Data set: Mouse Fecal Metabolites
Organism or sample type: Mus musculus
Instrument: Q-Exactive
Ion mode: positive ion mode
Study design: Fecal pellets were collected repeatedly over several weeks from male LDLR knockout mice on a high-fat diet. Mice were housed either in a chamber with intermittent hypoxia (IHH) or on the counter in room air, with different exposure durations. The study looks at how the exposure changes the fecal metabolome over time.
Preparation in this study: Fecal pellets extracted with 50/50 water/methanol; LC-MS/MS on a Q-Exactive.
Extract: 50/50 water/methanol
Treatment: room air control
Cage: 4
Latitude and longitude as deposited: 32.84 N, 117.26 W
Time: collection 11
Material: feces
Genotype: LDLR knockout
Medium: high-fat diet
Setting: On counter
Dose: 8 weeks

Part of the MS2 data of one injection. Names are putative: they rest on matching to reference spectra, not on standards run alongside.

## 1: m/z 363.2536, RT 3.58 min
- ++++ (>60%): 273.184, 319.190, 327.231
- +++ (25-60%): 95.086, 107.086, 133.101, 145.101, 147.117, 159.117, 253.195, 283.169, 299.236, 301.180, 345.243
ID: Ion formula C22H35O4+; adduct and structure open. (p = 1.00)

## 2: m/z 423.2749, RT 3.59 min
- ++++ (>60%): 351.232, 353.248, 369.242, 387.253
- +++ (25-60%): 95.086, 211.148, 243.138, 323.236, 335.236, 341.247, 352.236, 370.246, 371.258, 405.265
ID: C24H39O6+; most likely C24H38O6 as [M+H]+. No structure assigned. Likely class: Steroids and steroid derivatives. (p = 0.90).
Possible structures for C24H38O6 [M+H]+ (probability): CC(CCC(=O)O)C1CCC2C3C(=O)C(O)C4CC(O)CCC4(C)C3CC(O)C12C 8% | CC(CCC(=O)O)C1CCC2C3C(O)CC4CC(O)CCC4(C)C3C(=O)C(O)C12C 4% | not listed 88%

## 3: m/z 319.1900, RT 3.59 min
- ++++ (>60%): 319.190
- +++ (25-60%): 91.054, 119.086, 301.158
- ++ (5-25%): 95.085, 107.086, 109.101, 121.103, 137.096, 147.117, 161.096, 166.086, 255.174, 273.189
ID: Ion formula C19H27O4+; adduct and structure open. (p = 1.00)

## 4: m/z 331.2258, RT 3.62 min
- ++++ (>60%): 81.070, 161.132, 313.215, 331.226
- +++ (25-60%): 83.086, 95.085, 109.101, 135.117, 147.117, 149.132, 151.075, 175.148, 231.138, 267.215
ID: Level 3: related to the [M+H-H2O]+ ion of a known compound, CC(CC(=O)O)C1CCC2C3CC(O)C4CC(O)CCC4(C)C3CCC12C, with -C2H6 (-30.0470 Da). That gives C21H31O3+. Treat the relationship as a lead only.

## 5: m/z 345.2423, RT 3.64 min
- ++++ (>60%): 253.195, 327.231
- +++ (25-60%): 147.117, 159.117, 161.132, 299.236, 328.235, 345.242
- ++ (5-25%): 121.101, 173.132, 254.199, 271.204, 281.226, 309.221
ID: Ion formula C22H33O3+; adduct and structure open. (p = 1.00)

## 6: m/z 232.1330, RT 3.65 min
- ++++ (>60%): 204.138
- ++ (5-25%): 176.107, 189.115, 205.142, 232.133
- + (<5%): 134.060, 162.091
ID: Ion formula C14H18NO2+; adduct and structure open. (p = 1.00)

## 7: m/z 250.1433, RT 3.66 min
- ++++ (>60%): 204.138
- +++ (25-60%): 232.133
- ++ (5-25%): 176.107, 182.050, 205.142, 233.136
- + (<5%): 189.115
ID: Ion formula C14H20NO3+; adduct and structure open. (p = 1.00)

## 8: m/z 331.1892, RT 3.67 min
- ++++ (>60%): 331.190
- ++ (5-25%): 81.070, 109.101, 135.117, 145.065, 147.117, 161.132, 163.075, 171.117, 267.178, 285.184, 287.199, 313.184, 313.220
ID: Ion formula C20H27O4+; adduct and structure open. (p = 0.99)

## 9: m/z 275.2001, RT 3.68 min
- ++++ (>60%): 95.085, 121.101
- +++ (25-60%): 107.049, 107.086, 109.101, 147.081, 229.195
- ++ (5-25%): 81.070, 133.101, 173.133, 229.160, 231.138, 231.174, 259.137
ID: Ion formula C18H27O2+; adduct and structure open. (p = 1.00)

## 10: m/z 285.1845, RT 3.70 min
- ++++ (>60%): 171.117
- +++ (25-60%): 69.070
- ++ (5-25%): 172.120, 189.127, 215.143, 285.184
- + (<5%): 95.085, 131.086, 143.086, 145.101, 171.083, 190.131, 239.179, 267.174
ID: Ion formula C19H25O2+; adduct and structure open. (p = 0.99)

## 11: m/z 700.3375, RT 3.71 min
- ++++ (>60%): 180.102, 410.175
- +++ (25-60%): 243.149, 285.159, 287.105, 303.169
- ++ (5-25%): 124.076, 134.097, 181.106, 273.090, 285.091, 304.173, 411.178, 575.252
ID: C35H50N5O8S+; most likely C35H49N5O8S as [M+H]+. No structure assigned. (p = 0.93).
Possible structures for C35H49N5O8S [M+H]+ (probability): CCC1=C(C)C(Cc2[nH]c(Cc3[nH]c(CC4NC(=O)C(C)=C4CC)c(C)c3CCC(=O)O)c(CCC(=O)NCCS(=O)(=O)O)c2C)NC1=O (in silico) 6% | CCC1=C(C)C(Cc2[nH]c(Cc3[nH]c(CC4NC(=O)C(C)=C4CC)c(C)c3CCC(=O)NCCS(=O)(=O)O)c(CCC(=O)O)c2C)NC1=O (in silico) 5% | not listed 89%

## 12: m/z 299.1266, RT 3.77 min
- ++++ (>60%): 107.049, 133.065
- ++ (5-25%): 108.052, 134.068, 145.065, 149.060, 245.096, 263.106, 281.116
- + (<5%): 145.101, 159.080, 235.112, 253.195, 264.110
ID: C18H18O4, seen as [M+H]+. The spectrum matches Enterolactone, O=C1OCC(Cc2cccc(O)c2)C1Cc1cccc(O)c1 (MSI level 2).

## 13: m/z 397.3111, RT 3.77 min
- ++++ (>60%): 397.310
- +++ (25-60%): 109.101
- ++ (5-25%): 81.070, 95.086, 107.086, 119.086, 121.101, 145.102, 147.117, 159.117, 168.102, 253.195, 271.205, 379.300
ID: Ion formula C27H41O2+; adduct and structure open. (p = 1.00)

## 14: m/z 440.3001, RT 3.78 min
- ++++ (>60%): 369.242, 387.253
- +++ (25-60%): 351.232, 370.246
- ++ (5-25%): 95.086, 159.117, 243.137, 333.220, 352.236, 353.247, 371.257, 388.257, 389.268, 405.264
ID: C24H42NO6+; most likely C24H38O6 as [M+NH4]+. No structure assigned. (p = 0.99).
Possible structures for C24H38O6 [M+NH4]+ (probability): CC(CCC(=O)O)C1CCC2C3C(=O)C(O)C4CC(O)CCC4(C)C3CC(O)C12C 8% | CC(CCC(=O)O)C1CCC2C3C(O)CC4CC(O)CCC4(C)C3C(O)C(=O)C12C 5% | not listed 87%

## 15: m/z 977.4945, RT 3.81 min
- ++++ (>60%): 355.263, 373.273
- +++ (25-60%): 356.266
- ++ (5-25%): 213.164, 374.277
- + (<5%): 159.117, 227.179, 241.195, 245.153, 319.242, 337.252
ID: Ion formula C48H81O16S2+; adduct and structure open. (p = 1.00).
Possible structures for C24H40O8S [2M+H]+ (probability): Cholic acid 3-sulfate, CC(CCC(=O)O)C1CCC2C3C(O)CC4CC(OS(=O)(=O)O)CCC4(C)C3CC(O)C12C 13% | not listed 87%

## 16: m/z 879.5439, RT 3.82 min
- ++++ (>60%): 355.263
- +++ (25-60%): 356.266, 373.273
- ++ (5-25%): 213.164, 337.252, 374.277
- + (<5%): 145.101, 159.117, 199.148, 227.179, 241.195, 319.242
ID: Unassigned.

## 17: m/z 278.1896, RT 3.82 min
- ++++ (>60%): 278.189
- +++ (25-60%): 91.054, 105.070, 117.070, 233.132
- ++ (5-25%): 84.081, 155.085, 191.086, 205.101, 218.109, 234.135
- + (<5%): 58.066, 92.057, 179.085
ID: Putatively Amitriptyline (C20H23N, [M+H]+): CN(C)CCC=C1c2ccccc2CCc2ccccc21

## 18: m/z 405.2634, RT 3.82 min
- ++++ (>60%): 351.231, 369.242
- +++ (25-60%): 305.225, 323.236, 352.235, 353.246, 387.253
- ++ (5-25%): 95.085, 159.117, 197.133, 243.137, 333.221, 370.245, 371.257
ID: C24H36O5, [M+H]+: 3a-7,12-diketo-cholanic-acid or an isomer (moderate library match). CC(CCC(=O)O)C1CCC2C3C(=O)CC4CC(O)CCC4(C)C3CC(=O)C12C

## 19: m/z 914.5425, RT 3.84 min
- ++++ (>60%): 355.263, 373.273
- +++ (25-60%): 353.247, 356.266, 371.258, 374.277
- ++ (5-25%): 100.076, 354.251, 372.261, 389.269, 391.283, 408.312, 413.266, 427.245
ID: No annotation.

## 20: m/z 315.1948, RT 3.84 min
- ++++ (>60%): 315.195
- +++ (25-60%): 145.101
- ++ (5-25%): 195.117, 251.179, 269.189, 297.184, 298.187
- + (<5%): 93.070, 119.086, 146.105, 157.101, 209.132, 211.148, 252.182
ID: Ion formula C20H27O3+; adduct and structure open. (p = 1.00)
